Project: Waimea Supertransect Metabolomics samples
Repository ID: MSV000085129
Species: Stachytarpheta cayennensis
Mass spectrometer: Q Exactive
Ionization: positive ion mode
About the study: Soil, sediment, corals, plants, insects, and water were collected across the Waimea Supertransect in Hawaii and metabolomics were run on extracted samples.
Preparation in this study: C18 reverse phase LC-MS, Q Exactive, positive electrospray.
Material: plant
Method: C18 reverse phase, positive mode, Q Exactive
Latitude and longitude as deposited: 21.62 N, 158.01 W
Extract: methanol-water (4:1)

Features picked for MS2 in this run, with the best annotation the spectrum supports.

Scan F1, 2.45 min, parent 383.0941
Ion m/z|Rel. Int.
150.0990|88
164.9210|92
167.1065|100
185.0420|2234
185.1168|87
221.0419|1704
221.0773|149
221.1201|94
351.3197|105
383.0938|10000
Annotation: C15H20NaO10+; most likely C15H20O10 as [M+Na]+. No structure assigned. (p = 0.97).
Peak assignments: 167.1065: C10H15O2+ | 185.0420: C6H10NaO5+ | 221.0419: C9H10NaO5+ | 383.0938: C15H20NaO10+ precursor
Chance of each structure for C15H20O10 [M+Na]+: Benzoic acid + 1O, 2MeO, O-Hex, COc1cc(C(=O)OC2OC(CO)C(O)C(O)C2O)cc(OC)c1O (7%) | Glucosyringic acid, COc1cc(C(=O)O)cc(OC)c1OC1OC(CO)C(O)C(O)C1O (7%) | something else (86%)

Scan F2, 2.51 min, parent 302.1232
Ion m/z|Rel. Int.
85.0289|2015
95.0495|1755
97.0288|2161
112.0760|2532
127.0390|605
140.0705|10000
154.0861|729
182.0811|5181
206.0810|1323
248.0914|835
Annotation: Composition C13H20NO7+; not identified further. (p = 1.00).
Peak assignments: 85.0289: C4H5O2+ | 95.0495: C6H7O+ | 97.0288: C5H5O2+ | 112.0760: C6H10NO+ | 127.0390: C6H7O3+ | 140.0705: C7H10NO2+ | 154.0861: C8H12NO2+ | 182.0811: C9H12NO3+ | 206.0810: C11H12NO3+ | 248.0914: C13H14NO4+

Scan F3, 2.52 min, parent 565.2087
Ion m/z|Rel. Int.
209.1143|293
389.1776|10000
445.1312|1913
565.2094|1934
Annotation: C22H38NaO15+; most likely C22H38O15 as [M+Na]+. No structure assigned. Another ion of the same compound would help confirm this. (p = 0.93).
Peak assignments: 389.1776: C16H30NaO9+ | 445.1312: C17H26NaO12+ | 565.2094: C22H38NaO15+ precursor

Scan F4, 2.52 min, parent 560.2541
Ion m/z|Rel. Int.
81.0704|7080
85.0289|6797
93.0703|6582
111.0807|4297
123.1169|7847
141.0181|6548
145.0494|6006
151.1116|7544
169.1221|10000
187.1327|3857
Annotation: C22H42NO15+; most likely C22H38O15 as [M+NH4]+. No structure assigned. (p = 0.99).
Peak assignments: 81.0704: C6H9+ | 85.0289: C4H5O2+ | 93.0703: C7H9+ | 111.0807: C7H11O+ | 123.1169: C9H15+ | 141.0181: C6H5O4+ | 145.0494: C6H9O4+ | 151.1116: C10H15O+ | 169.1221: C10H17O2+ | 187.1327: C10H19O3+

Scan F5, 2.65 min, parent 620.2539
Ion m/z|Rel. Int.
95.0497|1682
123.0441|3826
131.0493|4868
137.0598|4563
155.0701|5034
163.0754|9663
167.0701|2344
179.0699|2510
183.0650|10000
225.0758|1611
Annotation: C27H42NO15+; most likely C27H38O15 as [M+NH4]+. No structure assigned. (p = 0.96).
Peak assignments: 95.0497: C6H7O+ | 123.0441: C7H7O2+ | 131.0493: C9H7O+ | 137.0598: C8H9O2+ | 155.0701: C8H11O3+ | 163.0754: C10H11O2+ | 167.0701: C9H11O3+ | 179.0699: C10H11O3+ | 183.0650: C9H11O4+ | 225.0758: C11H13O5+
Chance of each structure for C27H38O15 [M+NH4]+: COc1cc(C(O)C(CO)Oc2c(OC)cc(C(O)C(O)CO)cc2OC)ccc1OC1OC(CO)C(O)C(O)C1O (in silico) (9%) | COc1cc(C(OC2OC(CO)C(O)C(O)C2O)C(CO)Oc2c(OC)cc(C(O)C(O)CO)cc2OC)ccc1O (in silico) (5%) | something else (86%)

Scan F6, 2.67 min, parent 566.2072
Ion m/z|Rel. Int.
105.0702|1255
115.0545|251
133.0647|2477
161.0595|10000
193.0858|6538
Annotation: C23H36NO15+; most likely C23H32O15 as [M+NH4]+. No structure assigned. (p = 0.99).
Peak assignments: 105.0702: C8H9+ | 133.0647: C9H9O+ | 161.0595: C10H9O2+ | 193.0858: C11H13O3+

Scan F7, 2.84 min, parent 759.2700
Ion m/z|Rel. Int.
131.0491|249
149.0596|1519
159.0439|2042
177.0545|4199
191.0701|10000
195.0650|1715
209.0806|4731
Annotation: C34H47O19+ fits the precursor and fragments; [M+H]+ of C34H46O19. Structure not assigned.
Peak assignments: 149.0596: C9H9O2+ | 159.0439: C10H7O2+ | 177.0545: C10H9O3+ | 191.0701: C11H11O3+ | 195.0650: C10H11O4+ | 209.0806: C11H13O4+

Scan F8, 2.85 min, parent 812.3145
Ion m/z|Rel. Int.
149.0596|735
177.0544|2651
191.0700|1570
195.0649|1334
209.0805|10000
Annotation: Unknown.

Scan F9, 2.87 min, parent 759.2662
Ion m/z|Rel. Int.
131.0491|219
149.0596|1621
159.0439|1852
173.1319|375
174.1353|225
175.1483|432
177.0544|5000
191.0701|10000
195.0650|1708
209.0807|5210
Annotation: No annotation.

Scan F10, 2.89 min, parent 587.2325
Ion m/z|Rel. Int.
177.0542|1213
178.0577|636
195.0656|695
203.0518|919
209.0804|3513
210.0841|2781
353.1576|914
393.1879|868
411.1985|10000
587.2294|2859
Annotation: C25H40NaO14+; most likely C25H40O14 as [M+Na]+. No structure assigned. (p = 0.98).
Peak assignments: 177.0542: C10H9O3+ | 195.0656: C10H11O4+ | 203.0518: C6H12NaO6+ | 209.0804: C11H13O4+ | 353.1576: C16H26NaO7+ | 393.1879: C19H30NaO7+ | 411.1985: C19H32NaO8+ | 587.2294: C25H40NaO14+ precursor

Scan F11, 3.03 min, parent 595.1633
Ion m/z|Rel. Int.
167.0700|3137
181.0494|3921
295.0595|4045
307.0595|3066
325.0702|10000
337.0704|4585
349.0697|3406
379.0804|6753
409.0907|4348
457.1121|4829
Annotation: Composition C27H31O15+; not identified further. (p = 1.00).
Peak assignments: 167.0700: C9H11O3+ | 181.0494: C9H9O4+ | 295.0595: C17H11O5+ | 307.0595: C18H11O5+ | 325.0702: C18H13O6+ | 337.0704: C19H13O6+ | 457.1121: C23H21O10+

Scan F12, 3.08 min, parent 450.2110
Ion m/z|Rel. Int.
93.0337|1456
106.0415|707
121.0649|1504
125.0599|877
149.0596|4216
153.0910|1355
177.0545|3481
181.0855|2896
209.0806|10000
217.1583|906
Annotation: C23H32NO8+; most likely C23H28O8 as [M+NH4]+. No structure assigned. (p = 0.93).
Peak assignments: 93.0337: C6H5O+ | 121.0649: C8H9O+ | 125.0599: C7H9O2+ | 149.0596: C9H9O2+ | 153.0910: C9H13O2+ | 177.0545: C10H9O3+ | 181.0855: C10H13O3+ | 209.0806: C11H13O4+ | 217.1583: C15H21O+

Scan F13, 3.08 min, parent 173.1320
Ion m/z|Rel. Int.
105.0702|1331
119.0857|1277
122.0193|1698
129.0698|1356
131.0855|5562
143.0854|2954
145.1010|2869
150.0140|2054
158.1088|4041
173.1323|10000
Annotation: Composition C13H17+; not identified further. (p = 1.00).
Peak assignments: 105.0702: C8H9+ | 119.0857: C9H11+ | 129.0698: C10H9+ | 131.0855: C10H11+ | 143.0854: C11H11+ | 145.1010: C11H13+ | 158.1088: C12H14+• | 173.1323: C13H17+ precursor
Chance of each structure: 1,1,6-Trimethyl-1,2-dihydronaphthalene, Cc1ccc2c(c1)C=CCC2(C)C as [M+H]+ (19%) | 4,6,7-trimethyl-1,2,3,4-tetrahydronaphthalen-1-ol, Cc1cc2c(cc1C)C(O)CCC2C as [M+H-H2O]+ (9%) | 2,2,4,7-tetramethyl-1,3-dihydroinden-1-ol, Cc1ccc(C)c2c1CC(C)(C)C2O as [M+H-H2O]+ (5%) | something else (67%)

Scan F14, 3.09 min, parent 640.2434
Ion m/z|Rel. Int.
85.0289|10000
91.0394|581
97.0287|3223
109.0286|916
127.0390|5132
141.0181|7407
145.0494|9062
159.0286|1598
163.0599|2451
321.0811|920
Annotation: C26H42NO17+; most likely C26H38O17 as [M+NH4]+. No structure assigned. Class: Organooxygen compounds. (p = 0.99).
Peak assignments: 85.0289: C4H5O2+ | 91.0394: C3H7O3+ | 97.0287: C5H5O2+ | 109.0286: C6H5O2+ | 127.0390: C6H7O3+ | 141.0181: C6H5O4+ | 145.0494: C6H9O4+ | 159.0286: C6H7O5+ | 163.0599: C6H11O5+ | 321.0811: C12H17O10+

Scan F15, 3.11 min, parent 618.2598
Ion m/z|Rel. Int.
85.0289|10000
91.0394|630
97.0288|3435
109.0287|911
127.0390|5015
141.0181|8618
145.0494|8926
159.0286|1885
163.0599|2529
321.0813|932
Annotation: C24H44NO17+; most likely C24H40O17 as [M+NH4]+. No structure assigned. (p = 0.99).
Peak assignments: 85.0289: C4H5O2+ | 91.0394: C3H7O3+ | 97.0288: C5H5O2+ | 109.0287: C6H5O2+ | 127.0390: C6H7O3+ | 141.0181: C6H5O4+ | 145.0494: C6H9O4+ | 159.0286: C6H7O5+ | 163.0599: C6H11O5+ | 321.0813: C12H17O10+

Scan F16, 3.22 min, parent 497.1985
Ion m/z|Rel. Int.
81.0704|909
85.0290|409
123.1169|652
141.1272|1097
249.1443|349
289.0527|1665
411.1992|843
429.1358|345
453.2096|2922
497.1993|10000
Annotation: C22H34NaO11+; most likely C22H34O11 as [M+Na]+. No structure assigned. (p = 0.97).
Peak assignments: 81.0704: C6H9+ | 85.0290: C4H5O2+ | 123.1169: C9H15+ | 141.1272: C9H17O+ | 289.0527: C9H14NaO9+ | 411.1992: C19H32NaO8+ | 429.1358: C17H26NaO11+ | 453.2096: C21H34NaO9+ | 497.1993: C22H34NaO11+ precursor

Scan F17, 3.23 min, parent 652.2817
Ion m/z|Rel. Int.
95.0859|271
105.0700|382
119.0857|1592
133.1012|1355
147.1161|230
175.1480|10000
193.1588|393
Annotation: C28H46NO16+; most likely C28H42O16 as [M+NH4]+. No structure assigned. (p = 0.94).
Peak assignments: 119.0857: C9H11+ | 133.1012: C10H13+ | 175.1480: C13H19+

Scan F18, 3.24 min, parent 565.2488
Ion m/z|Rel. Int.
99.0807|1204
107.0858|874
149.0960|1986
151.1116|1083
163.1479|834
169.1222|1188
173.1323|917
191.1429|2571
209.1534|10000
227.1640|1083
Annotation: Composition C25H41O14+; not identified further. (p = 0.95).
Peak assignments: 99.0807: C6H11O+ | 107.0858: C8H11+ | 149.0960: C10H13O+ | 151.1116: C10H15O+ | 163.1479: C12H19+ | 169.1222: C10H17O2+ | 173.1323: C13H17+ | 191.1429: C13H19O+ | 209.1534: C13H21O2+ | 227.1640: C13H23O3+

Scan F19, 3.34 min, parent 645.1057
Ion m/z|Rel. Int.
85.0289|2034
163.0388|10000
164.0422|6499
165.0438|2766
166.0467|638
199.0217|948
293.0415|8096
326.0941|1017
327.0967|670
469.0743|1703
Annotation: C27H26NaO17+; most likely C27H26O17 as [M+Na]+. No structure assigned. (p = 0.92).
Peak assignments: 85.0289: C4H5O2+ | 163.0388: C9H7O3+ | 199.0217: C6H8NaO6+ | 293.0415: C15H10NaO5+ | 326.0941: C22H14O3+• | 469.0743: C21H18NaO11+

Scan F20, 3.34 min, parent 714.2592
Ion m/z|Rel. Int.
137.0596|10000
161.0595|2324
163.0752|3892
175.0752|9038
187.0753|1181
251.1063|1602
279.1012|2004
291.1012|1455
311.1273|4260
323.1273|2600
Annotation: C32H44NO17+; most likely C32H40O17 as [M+NH4]+. No structure assigned. (p = 0.99).
Peak assignments: 137.0596: C8H9O2+ | 161.0595: C10H9O2+ | 163.0752: C10H11O2+ | 175.0752: C11H11O2+ | 187.0753: C12H11O2+ | 251.1063: C17H15O2+ | 279.1012: C18H15O3+ | 291.1012: C19H15O3+ | 311.1273: C19H19O4+ | 323.1273: C20H19O4+

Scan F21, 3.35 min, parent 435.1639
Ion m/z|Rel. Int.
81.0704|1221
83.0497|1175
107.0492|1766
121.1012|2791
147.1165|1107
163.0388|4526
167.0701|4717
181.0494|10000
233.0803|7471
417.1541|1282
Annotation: C22H27O9+; most likely C22H26O9 as [M+H]+. No structure assigned. (p = 0.80).
Peak assignments: 81.0704: C6H9+ | 83.0497: C5H7O+ | 107.0492: C7H7O+ | 121.1012: C9H13+ | 147.1165: C11H15+ | 163.0388: C9H7O3+ | 167.0701: C9H11O3+ | 181.0494: C9H9O4+ | 233.0803: C13H13O4+ | 417.1541: C22H25O8+
Chance of each structure for C22H26O9 [M+H]+: Ciwujiatone, COc1cc(C(=O)C2COC(c3cc(OC)c(O)c(OC)c3)C2CO)cc(OC)c1O (32%) | something else (68%)

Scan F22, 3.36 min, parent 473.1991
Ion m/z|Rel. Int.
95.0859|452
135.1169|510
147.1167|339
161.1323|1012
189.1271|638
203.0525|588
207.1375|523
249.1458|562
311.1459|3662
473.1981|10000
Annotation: C20H34NaO11+; most likely C20H34O11 as [M+Na]+. No structure assigned. (p = 0.90).
Peak assignments: 95.0859: C7H11+ | 135.1169: C10H15+ | 147.1167: C11H15+ | 161.1323: C12H17+ | 189.1271: C13H17O+ | 203.0525: C6H12NaO6+ | 207.1375: C13H19O2+ | 249.1458: C13H22NaO3+ | 311.1459: C14H24NaO6+ | 473.1981: C20H34NaO11+ precursor

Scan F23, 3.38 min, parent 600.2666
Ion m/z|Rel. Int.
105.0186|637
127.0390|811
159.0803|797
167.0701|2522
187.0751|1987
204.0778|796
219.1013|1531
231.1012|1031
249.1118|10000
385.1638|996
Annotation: C28H42NO13+; most likely C28H38O13 as [M+NH4]+. No structure assigned. (p = 0.81).
Peak assignments: 105.0186: C3H5O4+ | 127.0390: C6H7O3+ | 159.0803: C11H11O+ | 167.0701: C9H11O3+ | 187.0751: C12H11O2+ | 219.1013: C13H15O3+ | 231.1012: C14H15O3+ | 249.1118: C14H17O4+

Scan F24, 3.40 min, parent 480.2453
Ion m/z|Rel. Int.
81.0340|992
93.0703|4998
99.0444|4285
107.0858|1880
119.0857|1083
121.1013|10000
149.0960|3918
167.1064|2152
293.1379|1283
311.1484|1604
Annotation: C21H38NO11+; most likely C21H34O11 as [M+NH4]+. No structure assigned. (p = 0.97).
Peak assignments: 81.0340: C5H5O+ | 93.0703: C7H9+ | 99.0444: C5H7O2+ | 107.0858: C8H11+ | 119.0857: C9H11+ | 121.1013: C9H13+ | 149.0960: C10H13O+ | 167.1064: C10H15O2+

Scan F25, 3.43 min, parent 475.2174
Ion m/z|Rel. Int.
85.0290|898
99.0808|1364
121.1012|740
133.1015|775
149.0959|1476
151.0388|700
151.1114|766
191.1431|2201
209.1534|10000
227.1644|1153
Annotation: C22H35O11+; most likely C22H34O11 as [M+H]+. No structure assigned. (p = 0.93).
Peak assignments: 85.0290: C4H5O2+ | 99.0808: C6H11O+ | 121.1012: C9H13+ | 133.1015: C10H13+ | 149.0959: C10H13O+ | 151.0388: C8H7O3+ | 151.1114: C10H15O+ | 191.1431: C13H19O+ | 209.1534: C13H21O2+ | 227.1644: C13H23O3+

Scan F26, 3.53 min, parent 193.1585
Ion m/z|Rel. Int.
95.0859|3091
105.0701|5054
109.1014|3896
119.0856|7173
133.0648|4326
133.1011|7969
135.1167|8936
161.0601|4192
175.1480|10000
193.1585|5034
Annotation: Composition C13H21O+; not identified further. (p = 1.00).
Peak assignments: 95.0859: C7H11+ | 105.0701: C8H9+ | 109.1014: C8H13+ | 119.0856: C9H11+ | 133.1011: C10H13+ | 135.1167: C10H15+ | 175.1480: C13H19+ | 193.1585: C13H21O+ precursor

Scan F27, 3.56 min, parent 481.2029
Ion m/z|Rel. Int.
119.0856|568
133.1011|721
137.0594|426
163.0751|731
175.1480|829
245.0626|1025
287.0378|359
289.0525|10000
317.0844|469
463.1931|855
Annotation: C22H34NaO10+; most likely C22H34O10 as [M+Na]+. No structure assigned. (p = 0.97).
Peak assignments: 119.0856: C9H11+ | 133.1011: C10H13+ | 137.0594: C8H9O2+ | 163.0751: C10H11O2+ | 175.1480: C13H19+ | 245.0626: C8H14NaO7+ | 289.0525: C9H14NaO9+ | 317.0844: C11H18NaO9+ | 463.1931: C22H32NaO9+

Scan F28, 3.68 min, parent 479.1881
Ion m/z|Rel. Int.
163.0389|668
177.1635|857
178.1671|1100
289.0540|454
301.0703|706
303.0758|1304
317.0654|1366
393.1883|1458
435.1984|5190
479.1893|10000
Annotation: C22H32NaO10+; most likely C22H32O10 as [M+Na]+. No structure assigned. (p = 0.97).
Peak assignments: 163.0389: C9H7O3+ | 177.1635: C13H21+ | 289.0540: C9H14NaO9+ | 393.1883: C19H30NaO7+ | 435.1984: C21H32NaO8+ | 479.1893: C22H32NaO10+ precursor

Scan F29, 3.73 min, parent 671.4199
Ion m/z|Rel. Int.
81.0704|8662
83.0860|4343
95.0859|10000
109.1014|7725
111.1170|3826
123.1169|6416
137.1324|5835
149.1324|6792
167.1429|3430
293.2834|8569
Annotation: Composition C32H63O14+; not identified further. (p = 0.96).
Peak assignments: 81.0704: C6H9+ | 83.0860: C6H11+ | 95.0859: C7H11+ | 109.1014: C8H13+ | 111.1170: C8H15+ | 123.1169: C9H15+ | 137.1324: C10H17+ | 149.1324: C11H17+ | 167.1429: C11H19O+ | 293.2834: C20H37O+

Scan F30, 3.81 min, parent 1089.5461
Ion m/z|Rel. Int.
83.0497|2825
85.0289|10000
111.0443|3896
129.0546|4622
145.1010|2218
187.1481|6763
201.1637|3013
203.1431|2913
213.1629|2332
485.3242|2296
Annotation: Composition C53H85O23+; not identified further. (p = 0.99).
Peak assignments: 83.0497: C5H7O+ | 85.0289: C4H5O2+ | 111.0443: C6H7O2+ | 129.0546: C6H9O3+ | 145.1010: C11H13+ | 187.1481: C14H19+ | 201.1637: C15H21+ | 203.1431: C14H19O+
